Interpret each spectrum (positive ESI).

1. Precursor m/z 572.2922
1. 120.0863  6
2. 171.1119  5 C8H15N2O2+
3. 181.0614  4 C8H9N2O3+
4. 183.1521  6
5. 201.1222  6
6. 217.0836  13
7. 229.1545  100 C11H21N2O3+
8. 230.1589  15
9. 245.0755  33
10. 328.2206  8
-> C25H42N5O10+; most likely C25H41N5O10 as [M+H]+. No structure assigned. tR 3.3 min.

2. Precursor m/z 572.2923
1. 129.1008  4
2. 199.0712  8 C8H11N2O4+
3. 201.1236  5 C9H17N2O3+
4. 217.0815  9 C8H13N2O5+
5. 227.0667  8 C9H11N2O5+
6. 229.1551  100 C11H21N2O3+
7. 230.1567  17
8. 245.0792  27
9. 298.1442  4
10. 343.1629  5
-> C25H42N5O10+; most likely C25H41N5O10 as [M+H]+. No structure assigned. tR 3.3 min.

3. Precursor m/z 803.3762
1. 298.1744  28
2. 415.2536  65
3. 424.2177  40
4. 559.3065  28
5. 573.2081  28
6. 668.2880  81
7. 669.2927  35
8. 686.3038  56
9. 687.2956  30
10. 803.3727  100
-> Unknown. tR 3.3 min.

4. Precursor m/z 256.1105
1. 103.0557  30 C8H7+ (C5H12ClNO2 lost)
2. 115.0544  19 C9H7+ (C4H12ClNO2 lost)
3. 130.0669  80 C9H8N+ (C4H11ClO2 lost)
4. 131.0736  100
5. 132.0812  31 C9H10N+ (C4H9ClO2 lost)
6. 139.0316  45 C8H8Cl+ (C5H11NO2 lost)
7. 166.0435  45 C9H9ClN+ (C4H10O2 lost)
8. 167.0489  46
9. 168.0381  14
10. 169.0486  17
-> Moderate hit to Radafaxine, CC1NC(C)(C)COC1(O)c1cccc(Cl)c1; C13H18ClNO2 as [M+H]+. The formula is firmer than the structure. tR 3.5 min.

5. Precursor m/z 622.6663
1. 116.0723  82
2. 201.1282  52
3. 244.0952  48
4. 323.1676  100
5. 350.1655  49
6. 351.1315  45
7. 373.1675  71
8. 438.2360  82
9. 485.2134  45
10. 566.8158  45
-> No confident match or formula. tR 3.6 min.

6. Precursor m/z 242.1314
1. 115.0560  89 C9H7+ (C4H14ClNO lost)
2. 116.0631  100
3. 117.0637  19
4. 125.0178  14
5. 132.0814  11 C9H10N+ (C4H11ClO lost)
6. 133.0901  17
7. 151.0319  31
8. 153.0358  21
9. 168.0578  77 C9H11ClN+ (C4H10O lost)
10. 170.0558  16
-> C13H20ClNO, seen as [M+H]+; assigned to threo-Dihydrobupropion, CC(NC(C)(C)C)C(O)c1cccc(Cl)c1. tR 3.7 min.
Candidates for C13H20ClNO [M+H]+, with the chance of each: 95% threo-Dihydrobupropion, CC(NC(C)(C)C)C(O)c1cccc(Cl)c1; 5% not listed

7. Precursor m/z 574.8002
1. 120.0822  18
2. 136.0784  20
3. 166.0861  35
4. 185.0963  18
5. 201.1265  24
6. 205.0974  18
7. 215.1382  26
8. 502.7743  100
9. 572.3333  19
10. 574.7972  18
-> Unassigned. tR 3.8 min.

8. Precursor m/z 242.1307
1. 115.0560  85 C9H7+ (C4H14ClNO lost)
2. 116.0634  100
3. 117.0639  18
4. 132.0808  19 C9H10N+ (C4H11ClO lost)
5. 133.0893  16
6. 151.0327  24
7. 153.0341  18
8. 168.0586  61 C9H11ClN+ (C4H10O lost)
9. 169.0624  10
10. 170.0565  22
-> C13H20ClNO, seen as [M+H]+; assigned to threo-Dihydrobupropion, CC(NC(C)(C)C)C(O)c1cccc(Cl)c1. tR 3.9 min.
Candidates for C13H20ClNO [M+H]+, with the chance of each: 96% threo-Dihydrobupropion, CC(NC(C)(C)C)C(O)c1cccc(Cl)c1; 4% not listed

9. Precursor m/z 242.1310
1. 115.0563  77
2. 116.0636  100
3. 117.0630  14
4. 132.0824  18 C9H10N+ (C4H11ClO lost)
5. 133.0904  18
6. 151.0322  23
7. 153.0331  20
8. 168.0585  67 C9H11ClN+ (C4H10O lost)
9. 169.0612  8
10. 170.0553  30
-> C13H20ClNO, seen as [M+H]+; assigned to threo-Dihydrobupropion, CC(NC(C)(C)C)C(O)c1cccc(Cl)c1. Class: Benzene and substituted derivatives. tR 3.9 min.
Candidates for C13H20ClNO [M+H]+, with the chance of each: 96% threo-Dihydrobupropion, CC(NC(C)(C)C)C(O)c1cccc(Cl)c1; 4% not listed

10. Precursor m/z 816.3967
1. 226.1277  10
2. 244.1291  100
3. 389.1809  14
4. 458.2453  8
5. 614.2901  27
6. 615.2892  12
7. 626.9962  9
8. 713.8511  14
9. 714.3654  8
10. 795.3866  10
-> Unknown. tR 3.9 min.

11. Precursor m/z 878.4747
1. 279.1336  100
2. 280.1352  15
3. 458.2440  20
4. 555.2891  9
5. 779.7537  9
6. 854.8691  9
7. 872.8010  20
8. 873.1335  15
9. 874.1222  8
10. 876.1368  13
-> Unassigned. tR 4.0 min.

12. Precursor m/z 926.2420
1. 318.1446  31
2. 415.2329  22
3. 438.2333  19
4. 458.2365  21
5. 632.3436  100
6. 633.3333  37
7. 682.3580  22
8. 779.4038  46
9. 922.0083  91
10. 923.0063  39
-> Unknown. tR 4.2 min.

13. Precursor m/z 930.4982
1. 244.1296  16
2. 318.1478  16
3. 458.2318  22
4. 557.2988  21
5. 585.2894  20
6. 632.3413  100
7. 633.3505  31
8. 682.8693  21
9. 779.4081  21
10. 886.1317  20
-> Not annotated. tR 4.3 min.

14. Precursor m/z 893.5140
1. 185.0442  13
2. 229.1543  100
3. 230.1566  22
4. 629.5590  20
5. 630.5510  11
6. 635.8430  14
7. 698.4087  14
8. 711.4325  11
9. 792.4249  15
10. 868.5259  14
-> Not annotated. tR 5.9 min.

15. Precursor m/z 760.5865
1. 86.0958  6 C5H12N+
2. 184.0728  100
3. 229.1482  6
4. 263.2319  5
5. 437.1892  15
6. 438.1919  8
7. 555.2145  6
8. 574.5704  6
9. 577.5190  11 C37H69O4+ (C5H14NO4P lost)
10. 760.5823  8 C42H83NO8P+ precursor
-> [M+H]+ of PC 34:1, C42H82NO8P (rule-based lipid annotation). Only the total of carbons and double bonds is known. tR 6.0 min.

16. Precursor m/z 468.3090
1. 86.0972  11 C5H12N+
2. 95.0983  6
3. 104.1117  19
4. 125.0083  9
5. 184.0739  100
6. 185.0717  8
7. 211.2077  8 C14H27O+
8. 238.0316  5
9. 285.1896  5
10. 286.2373  5 C16H32NO3+ (C6H15O4P lost)
-> Composition C22H47NO7P+; not identified further. Class: Glycerophospholipids. tR 6.2 min.

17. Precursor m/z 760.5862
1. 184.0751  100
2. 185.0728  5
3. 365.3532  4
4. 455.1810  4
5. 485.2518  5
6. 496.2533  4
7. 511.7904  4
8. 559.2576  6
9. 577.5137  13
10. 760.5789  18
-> PC 34:1, C42H82NO8P, [M+H]+; phosphatidylcholine by its class-specific fragments. tR 6.2 min.

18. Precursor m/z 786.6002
1. 184.0749  79
2. 185.0745  11
3. 341.3070  14 C21H41O3+
4. 352.2821  13 C21H38NO3+
5. 446.3452  7
6. 601.5222  7 C39H69O4+ (C5H16NO4P lost)
7. 603.5328  40
8. 604.5320  21 C38H70NO4+ (C6H15O4P lost)
9. 605.5471  100
10. 606.5546  24
-> Lipid: PC 36:2 (C44H84NO8P, [M+H]+). Sum composition; the individual chains are not resolved. tR 6.3 min.

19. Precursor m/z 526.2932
1. 91.0570  10
2. 93.0725  13
3. 107.0870  12 C8H11+
4. 119.0902  14
5. 131.0847  17 C10H11+
6. 361.2708  22 C23H37O3+ (C4H8NO4P lost)
7. 362.2823  9
8. 383.2495  10
9. 385.2750  100 C25H37O3+ (C2H8NO4P lost)
10. 386.2817  32 C21H41NO3P+ (C6H4O4 lost)
-> LPE 22:6, C27H44NO7P, [M+H]+; lysophosphatidylethanolamine by its class-specific fragments. tR 6.5 min.

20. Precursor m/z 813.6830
1. 168.0678  10
2. 184.0749  100
3. 185.0728  13
4. 207.9984  21 C5H7NO6P+
5. 605.5488  13
6. 627.5394  18
7. 628.5231  12
8. 629.5407  8
9. 630.5619  10
10. 631.5744  9
-> Lipid: SM 42:2;O2 (C47H93N2O6P, [M+H]+). tR 6.5 min.

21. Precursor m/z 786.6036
1. 155.0105  4 C3H8O5P+
2. 184.0743  100
3. 185.0797  10
4. 339.2946  8
5. 341.3030  9 C21H41O3+
6. 603.5327  32
7. 604.5383  13
8. 605.5499  84 C39H73O4+ (C5H12NO4P lost)
9. 606.5488  4 C38H72NO4+ (C6H13O4P lost)
10. 699.9864  6
-> PC 36:2, C44H84NO8P, [M+H]+; phosphatidylcholine by its class-specific fragments. Only the total of carbons and double bonds is known. tR 6.5 min.

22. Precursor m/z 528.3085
1. 107.0874  9 C8H11+
2. 121.1062  14
3. 159.1169  7 C12H15+
4. 171.1182  8 C13H15+
5. 282.2804  30 C18H36NO+
6. 340.2962  6
7. 356.2958  7 C24H38NO+ (C3H9O6P lost)
8. 387.2882  100 C25H39O3+ (C2H8NO4P lost)
9. 388.2940  33
10. 389.3084  11 C25H41O3+ (C2H6NO4P lost)
-> LPE 22:5, C27H46NO7P, [M+H]+; lysophosphatidylethanolamine by its class-specific fragments. tR 6.6 min.

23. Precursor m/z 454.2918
1. 155.1801  5 C11H23+
2. 207.1144  5 C9H20O3P+
3. 217.0785  5
4. 239.2391  6 C16H31O+
5. 257.2487  21 C16H33O2+ (C5H12NO5P lost)
6. 280.2658  5 C18H34NO+ (C3H11O6P lost)
7. 282.2840  5
8. 311.2556  7 C19H35O3+ (C2H10NO4P lost)
9. 313.2719  100 C19H37O3+ (C2H8NO4P lost)
10. 314.2780  24
-> lysophosphatidylethanolamine; LPE 16:0; C21H44NO7P; [M+H]+. tR 6.6 min.

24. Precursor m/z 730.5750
1. 184.0753  100
2. 282.2809  41 C18H36NO+
3. 308.3028  19
4. 337.2725  31 C21H37O3+
5. 339.2882  41 C21H39O3+
6. 340.3006  11 C24H38N+
7. 363.2830  11
8. 392.2931  11
9. 432.1790  10
10. 434.1606  9
-> Best ion formula, uncertain: C41H81NO7P+. tR 6.6 min.

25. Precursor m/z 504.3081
1. 91.0560  7 C7H7+
2. 93.0728  9
3. 104.1076  12 C5H14NO+
4. 107.0880  6
5. 109.1014  8 C8H13+
6. 124.9991  12 C2H6O4P+
7. 184.0740  18
8. 363.2879  100 C23H39O3+ (C2H8NO4P lost)
9. 364.2935  17
10. 365.2966  5
-> Composition C25H47NO7P+; not identified further. tR 6.6 min.

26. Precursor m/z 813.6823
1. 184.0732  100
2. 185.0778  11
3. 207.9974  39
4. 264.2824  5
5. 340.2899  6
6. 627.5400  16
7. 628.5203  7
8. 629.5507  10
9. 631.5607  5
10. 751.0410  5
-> Level 3: SM 42:2;O2 | C47H93N2O6P | [M+H]+. tR 6.6 min.

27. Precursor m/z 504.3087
1. 95.0893  6
2. 104.1084  13 C5H14NO+
3. 107.0880  6
4. 121.1024  6 C9H13+
5. 163.1511  9
6. 184.0747  27
7. 205.1604  6 C14H21O+
8. 363.2882  100 C23H39O3+ (C2H8NO4P lost)
9. 364.2945  17
10. 365.2962  6
-> Composition C25H47NO7P+; not identified further. tR 6.7 min.

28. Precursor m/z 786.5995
1. 184.0741  100
2. 185.0785  13
3. 267.2766  6
4. 339.2915  8 C21H39O3+
5. 341.3089  10
6. 603.5337  38
7. 604.5317  14 C38H70NO4+ (C6H15O4P lost)
8. 605.5498  96 C39H73O4+ (C5H12NO4P lost)
9. 606.5490  6 C38H72NO4+ (C6H13O4P lost)
10. 786.5986  7 C44H85NO8P+ precursor
-> Lipid: PC 36:2 (C44H84NO8P, [M+H]+). tR 6.7 min.

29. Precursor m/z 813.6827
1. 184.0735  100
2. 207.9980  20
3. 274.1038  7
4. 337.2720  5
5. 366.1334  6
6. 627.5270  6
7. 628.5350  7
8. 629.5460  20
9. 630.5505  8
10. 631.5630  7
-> [M+H]+ of SM 42:2;O2, C47H93N2O6P (rule-based lipid annotation). tR 6.7 min.

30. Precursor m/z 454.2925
1. 98.9861  4
2. 109.1055  3
3. 155.0137  6
4. 282.2800  27 C18H36NO+ (C3H9O6P lost)
5. 283.2831  5
6. 313.2733  100 C19H37O3+ (C2H8NO4P lost)
7. 314.2764  20
8. 315.2772  3
-> Fragments are those of a lysophosphatidylethanolamine. Mass fits LPE 16:0, C21H44NO7P, as [M+H]+. The spectrum gives chain length, not branching or attachment site. tR 6.7 min.

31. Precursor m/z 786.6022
1. 135.1137  4
2. 184.0746  100
3. 313.2703  4
4. 341.3100  4
5. 433.2266  4
6. 603.5343  30 C39H71O4+ (C5H14NO4P lost)
7. 604.5316  11 C38H70NO4+ (C6H15O4P lost)
8. 605.5492  67
9. 606.5439  6
10. 786.6029  4 C44H85NO8P+ precursor
-> Lipid: PC 36:2 (C44H84NO8P, [M+H]+). tR 6.7 min.

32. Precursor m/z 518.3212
1. 104.1083  27 C5H14NO+
2. 124.9996  3
3. 146.9828  23
4. 184.0737  8
5. 313.2745  28 C19H37O3+
6. 314.2715  5 C18H36NO3+
7. 459.2487  100 C21H41NaO7P+ (C3H9N lost)
8. 460.2495  29
9. 461.2524  5
10. 518.3184  7 C24H50NNaO7P+ precursor
-> Lipid LPC 16:0 (C24H50NO7P, [M+Na]+); chains and positions are not fixed. tR 6.7 min.

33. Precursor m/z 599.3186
1. 98.9858  4
2. 155.0114  14
3. 173.0212  4
4. 247.2375  4
5. 265.2561  9
6. 335.0703  5 C9H20O11P+
7. 339.2890  100 C21H39O3+
8. 340.2920  17
9. 427.3013  4
10. 494.2387  3
-> C27H52O12P+; most likely C27H51O12P as [M+H]+. No structure assigned. tR 6.7 min.

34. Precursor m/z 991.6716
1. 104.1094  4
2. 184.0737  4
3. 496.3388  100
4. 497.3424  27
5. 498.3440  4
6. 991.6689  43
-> Composition C48H101N2O14P2+; not identified further. tR 6.7 min.

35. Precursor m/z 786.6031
1. 95.0881  3
2. 146.9827  5 C4H4O4P+
3. 184.0737  100
4. 185.0766  13
5. 337.2730  5 C21H37O3+
6. 341.2993  5
7. 603.5354  30 C39H71O4+ (C5H14NO4P lost)
8. 604.5420  6
9. 605.5469  77
10. 786.5992  4 C44H85NO8P+ precursor
-> Composition C44H85NO8P+; not identified further. Class: Glycerophospholipids. tR 6.8 min.

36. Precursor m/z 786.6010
1. 184.0744  100
2. 185.0765  8
3. 339.2859  6 C21H39O3+
4. 352.2893  3
5. 603.5322  26
6. 604.5385  7
7. 605.5489  53
8. 786.5976  8 C44H85NO8P+ precursor
-> phosphatidylcholine; PC 36:2; C44H84NO8P; [M+H]+. tR 6.8 min.

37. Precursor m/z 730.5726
1. 140.0662  4
2. 149.1331  4
3. 184.0743  100
4. 337.2753  26 C21H37O3+
5. 339.2902  32 C21H39O3+
6. 392.2909  7
7. 482.3622  8 C24H53NO6P+
8. 559.5721  4
9. 589.5541  8 C39H73O3+ (C2H8NO4P lost)
10. 592.5839  4
-> Composition C41H81NO7P+; not identified further. Class: Glycerophospholipids. tR 6.9 min.

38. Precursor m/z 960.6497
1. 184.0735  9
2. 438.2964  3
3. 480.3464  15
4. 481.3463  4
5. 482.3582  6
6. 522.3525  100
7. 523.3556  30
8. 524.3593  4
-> Unknown. tR 6.9 min.

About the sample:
Organism or sample type: Homo sapiens
Mass spectrometer: maXis
Method: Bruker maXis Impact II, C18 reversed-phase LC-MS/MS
Extract: ethyl acetate and methanol
Clinical group: cystic fibrosis
Material: sputum
Dataset: Longitudinal CF Sputum Samples
